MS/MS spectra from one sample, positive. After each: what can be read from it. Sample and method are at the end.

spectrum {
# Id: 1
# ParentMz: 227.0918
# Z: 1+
86.0966;3
90.9769;4
151.0392;5 (C8H7O3+ (C3H8O2 lost))
167.0704;4
169.0497;100 (C8H9O4+ (C3H6O lost))
177.0547;4
191.1182;4
209.0808;9 (C11H13O4+ (H2O lost))
209.1288;6
227.0917;51 (C11H15O5+ (precursor))
}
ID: Tentative composition C11H15O5+. (p = 0.64). Eluted at 93 s.
Structure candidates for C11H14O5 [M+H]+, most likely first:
- 2,6-dimethoxy-1-acetonylquinol, COC1=CC(=O)C=C(OC)C1(O)CC(C)=O 41%
- none of these 59%

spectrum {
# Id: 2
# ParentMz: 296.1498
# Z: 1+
150.1278;3 (C10H16N+ (C5H6O5 lost))
152.1072;5 (C9H14NO+ (C6H8O4 lost))
182.0815;5 (C9H12NO3+ (C6H10O2 lost))
192.1020;8 (C11H14NO2+ (C4H8O3 lost))
210.1126;5 (C11H16NO3+ (C4H6O2 lost))
234.1491;17 (C14H20NO2+ (CH2O3 lost))
252.1604;3 (C14H22NO3+ (CO2 lost))
268.1859;2
278.1396;12 (C15H20NO4+ (H2O lost))
296.1496;100 (C15H22NO5+ (precursor))
}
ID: Likely formula C15H21NO5 ([M+H]+, ion C15H22NO5+). (p = 0.79). Eluted at 103 s.

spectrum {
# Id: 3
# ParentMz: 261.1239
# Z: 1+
86.0966;6
98.0602;20 (C5H8NO+ (C9H9NO2 lost))
107.0491;20 (C7H7O+ (C7H10N2O2 lost))
136.0759;100 (C8H10NO+ (C6H7NO2 lost))
147.0440;5 (C9H7O2+ (C5H10N2O lost))
154.0739;4
155.0819;15 (C7H11N2O2+ (C7H6O lost))
233.1294;9 (C13H17N2O2+ (CO lost))
237.9083;5
261.1238;99 (C14H17N2O3+ (precursor))
}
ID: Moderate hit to cyclo(tyrosyl-prolyl), O=C1C(Cc2ccc(O)cc2)N=C(O)C2CCCN12; C14H16N2O3 as [M+H]+. The formula is firmer than the structure. Eluted at 93 s.

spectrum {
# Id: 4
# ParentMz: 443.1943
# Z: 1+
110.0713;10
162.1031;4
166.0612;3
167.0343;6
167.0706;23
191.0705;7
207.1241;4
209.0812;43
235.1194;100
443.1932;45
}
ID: Not annotated. Eluted at 115 s.

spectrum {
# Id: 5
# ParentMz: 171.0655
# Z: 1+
83.0494;4 (C5H7O+ (C3H4O3 lost))
88.9528;5
109.0651;2
111.0442;91 (C6H7O2+ (C2H4O2 lost))
125.0598;4
129.0184;38 (C5H5O4+ (C3H6 lost))
129.0547;9 (C6H9O3+ (C2H2O lost))
148.0185;2
153.0548;10 (C8H9O3+ (H2O lost))
171.0654;100 (C8H11O4+ (precursor))
}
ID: The ion is C8H11O4+. (p = 1.00). Eluted at 94 s.

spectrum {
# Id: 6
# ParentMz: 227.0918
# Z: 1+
123.0441;11 (C7H7O2+ (C4H8O3 lost))
137.0598;6 (C8H9O2+ (C3H6O3 lost))
139.0390;4 (C7H7O3+ (C4H8O2 lost))
141.0546;5 (C7H9O3+ (C4H6O2 lost))
157.0496;5 (C7H9O4+ (C4H6O lost))
165.0547;16 (C9H9O3+ (C2H6O2 lost))
167.0339;5 (C8H7O4+ (C3H8O lost))
183.0653;100 (C9H11O4+ (C2H4O lost))
209.0812;4
227.0915;67 (C11H15O5+ (precursor))
}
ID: The ion is C11H15O5+. (p = 1.00). Eluted at 121 s.

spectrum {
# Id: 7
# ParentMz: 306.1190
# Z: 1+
86.0967;100 (C5H12N+)
128.0344;27 (C5H6NO3+ (C7H14O5 lost))
129.0184;19 (C5H5O4+ (C7H15NO4 lost))
132.1022;29 (C6H14NO2+ (C6H6O6 lost))
139.0029;10
157.0136;8 (C6H5O5+ (C6H15NO3 lost))
196.0972;44 (C10H14NO3+ (C2H6O5 lost))
224.0924;20 (C11H14NO4+ (CH6O4 lost))
242.1024;28 (C11H16NO5+ (CH2O2 + H2O lost))
260.1133;40 (C11H18NO6+ (CH2O2 lost))
}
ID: The ion is C12H20NO8+. (p = 1.00). Eluted at 111 s.

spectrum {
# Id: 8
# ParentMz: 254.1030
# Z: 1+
80.0498;20 (C5H6N+ (C7H10O5 lost))
94.0653;34 (C6H8N+ (C6H8O5 lost))
120.0809;26 (C8H10N+ (C4H6O5 lost))
146.0966;26 (C10H12N+ (C2H4O5 lost))
150.0916;31 (C9H12NO+ (C3H4O4 lost))
162.0916;27 (C10H12NO+ (C2H4O4 lost))
180.1021;56 (C10H14NO2+ (C2H2O3 lost))
208.0972;100 (C11H14NO3+ (CH2O2 lost))
236.0921;39 (C12H14NO4+ (H2O lost))
236.1284;35
}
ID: Likely formula C12H15NO5 ([M+H]+, ion C12H16NO5+). (p = 0.93). Eluted at 108 s.
Structure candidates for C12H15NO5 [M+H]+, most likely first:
- O=Cc1ccc(CO)n1CCCCC(=O)C(=O)O (in silico) 7%
- 2-(2-formylpyrrol-1-yl)heptanedioic acid, O=Cc1cccn1C(CCCCC(=O)O)C(=O)O 4%
- none of these 89%

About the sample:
Organism or sample type: Bacillus subtilis
Mass spectrometer: Q Exactive
Study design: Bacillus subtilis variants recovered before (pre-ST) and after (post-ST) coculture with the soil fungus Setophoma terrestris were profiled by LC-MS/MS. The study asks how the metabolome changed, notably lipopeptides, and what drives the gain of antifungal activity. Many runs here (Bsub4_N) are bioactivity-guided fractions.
Data set: Bacillus-Fungus interaction IV
Keywords: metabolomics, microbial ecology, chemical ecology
